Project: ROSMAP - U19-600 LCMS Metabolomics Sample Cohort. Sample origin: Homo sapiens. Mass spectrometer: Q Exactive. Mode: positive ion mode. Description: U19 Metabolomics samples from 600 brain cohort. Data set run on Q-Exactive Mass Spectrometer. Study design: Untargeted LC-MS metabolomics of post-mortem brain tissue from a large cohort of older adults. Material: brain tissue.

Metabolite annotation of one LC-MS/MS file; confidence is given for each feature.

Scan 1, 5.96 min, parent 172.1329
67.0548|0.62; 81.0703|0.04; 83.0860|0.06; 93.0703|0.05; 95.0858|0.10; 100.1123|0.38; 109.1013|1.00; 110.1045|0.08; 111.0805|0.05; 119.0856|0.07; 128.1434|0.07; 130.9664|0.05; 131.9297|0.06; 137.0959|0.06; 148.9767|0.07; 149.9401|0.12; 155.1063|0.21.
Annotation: Ion formula C9H18NO2+; adduct and structure open.
Peaks: m/z 155.1063 C9H15O2+ loss of NH3; m/z 137.0959 C9H13O+ loss of H2O + NH3; m/z 119.0856 C9H11+ loss of 2 H2O + NH3; m/z 111.0805 C7H11O+ loss of C2H7NO; m/z 109.1013 C8H13+ loss of CH5NO2; m/z 95.0858 C7H11+ loss of C2H7NO2; m/z 93.0703 C7H9+ loss of C2H9NO2; m/z 83.0860 C6H11+ loss of C3H7NO2; m/z 81.0703 C6H9+ loss of C3H9NO2; m/z 67.0548 C5H7+

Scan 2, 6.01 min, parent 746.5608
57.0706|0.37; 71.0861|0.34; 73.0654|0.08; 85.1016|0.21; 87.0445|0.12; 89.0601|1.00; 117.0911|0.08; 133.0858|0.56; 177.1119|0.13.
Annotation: C37H80NO13+; most likely C37H76O13 as [M+NH4]+. No structure assigned. Class: Organooxygen compounds.
Peaks: m/z 177.1119 C8H17O4+; m/z 133.0858 C6H13O3+; m/z 117.0911 C6H13O2+; m/z 89.0601 C4H9O2+; m/z 87.0445 C4H7O2+; m/z 85.1016 C6H13+; m/z 73.0654 C4H9O+; m/z 71.0861 C5H11+; m/z 57.0706 C4H9+
Possible structures for C37H76O13 [M+NH4]+ (probability): CCCCCCCCCCCCCOCCOCCOCCOCCOCCOCCOCCOCCOCCOCCOCCOCCO: 0.30; CC(C)CCCCCCCCCCOCCOCCOCCOCCOCCOCCOCCOCCOCCOCCOCCOCCO: 0.06; something else: 0.64

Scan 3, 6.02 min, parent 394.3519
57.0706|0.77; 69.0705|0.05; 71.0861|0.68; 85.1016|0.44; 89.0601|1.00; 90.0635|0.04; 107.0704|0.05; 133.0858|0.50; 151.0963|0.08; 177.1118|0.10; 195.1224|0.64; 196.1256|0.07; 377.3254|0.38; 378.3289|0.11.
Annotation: C21H48NO5+; most likely C21H44O5 as [M+NH4]+. No structure assigned. Class: Organooxygen compounds.
Peaks: m/z 377.3254 C21H45O5+ loss of NH3; m/z 195.1224 C8H19O5+; m/z 151.0963 C6H15O4+; m/z 107.0704 C4H11O3+; m/z 85.1016 C6H13+; m/z 71.0861 C5H11+; m/z 69.0705 C5H9+; m/z 57.0706 C4H9+
Possible structures for C21H44O5 [M+NH4]+ (probability): 2-[2-[2-(2-tridecoxyethoxy)ethoxy]ethoxy]ethanol, CCCCCCCCCCCCCOCCOCCOCCOCCO: 0.30; 2-[2-[2-[2-(11-methyldodecoxy)ethoxy]ethoxy]ethoxy]ethanol, CC(C)CCCCCCCCCCOCCOCCOCCOCCO: 0.05; something else: 0.65

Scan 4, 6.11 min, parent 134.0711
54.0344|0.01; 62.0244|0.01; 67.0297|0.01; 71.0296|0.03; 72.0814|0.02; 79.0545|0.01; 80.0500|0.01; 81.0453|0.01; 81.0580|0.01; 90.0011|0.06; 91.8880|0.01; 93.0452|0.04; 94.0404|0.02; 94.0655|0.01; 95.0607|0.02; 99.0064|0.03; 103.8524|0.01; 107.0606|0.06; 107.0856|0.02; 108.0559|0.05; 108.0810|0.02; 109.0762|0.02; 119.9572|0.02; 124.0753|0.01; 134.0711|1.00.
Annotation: Ion formula C7H8N3+; adduct and structure open.
Peaks: m/z 134.0711 C7H8N3+ precursor; m/z 108.0559 C5H6N3+ loss of C2H2; m/z 107.0606 C6H7N2+ loss of HCN; m/z 95.0607 C5H7N2+ loss of C2HN; m/z 94.0655 C6H8N+ loss of CN2; m/z 94.0404 C4H4N3+ loss of C3H4; m/z 93.0452 C5H5N2+ loss of C2H3N; m/z 81.0453 C4H5N2+ loss of C3H3N; m/z 80.0500 C5H6N+ loss of C2H2N2; m/z 79.0545 C6H7+ loss of CHN3; m/z 67.0297 C3H3N2+ loss of C4H5N; m/z 54.0344 C3H4N+ loss of C4H4N2

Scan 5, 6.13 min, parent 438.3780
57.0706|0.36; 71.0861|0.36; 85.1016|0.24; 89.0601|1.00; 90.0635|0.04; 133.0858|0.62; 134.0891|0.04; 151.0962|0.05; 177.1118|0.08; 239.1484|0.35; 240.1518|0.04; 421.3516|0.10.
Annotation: C23H52NO6+; most likely C23H48O6 as [M+NH4]+. No structure assigned. Class: Organooxygen compounds.
Peaks: m/z 421.3516 C23H49O6+ loss of NH3; m/z 239.1484 C10H23O6+; m/z 151.0962 C6H15O4+; m/z 85.1016 C6H13+; m/z 71.0861 C5H11+; m/z 57.0706 C4H9+
Possible structures for C23H48O6 [M+NH4]+ (probability): 2-[2-[2-[2-(2-tridecoxyethoxy)ethoxy]ethoxy]ethoxy]ethanol, CCCCCCCCCCCCCOCCOCCOCCOCCOCCO: 0.30; something else: 0.70
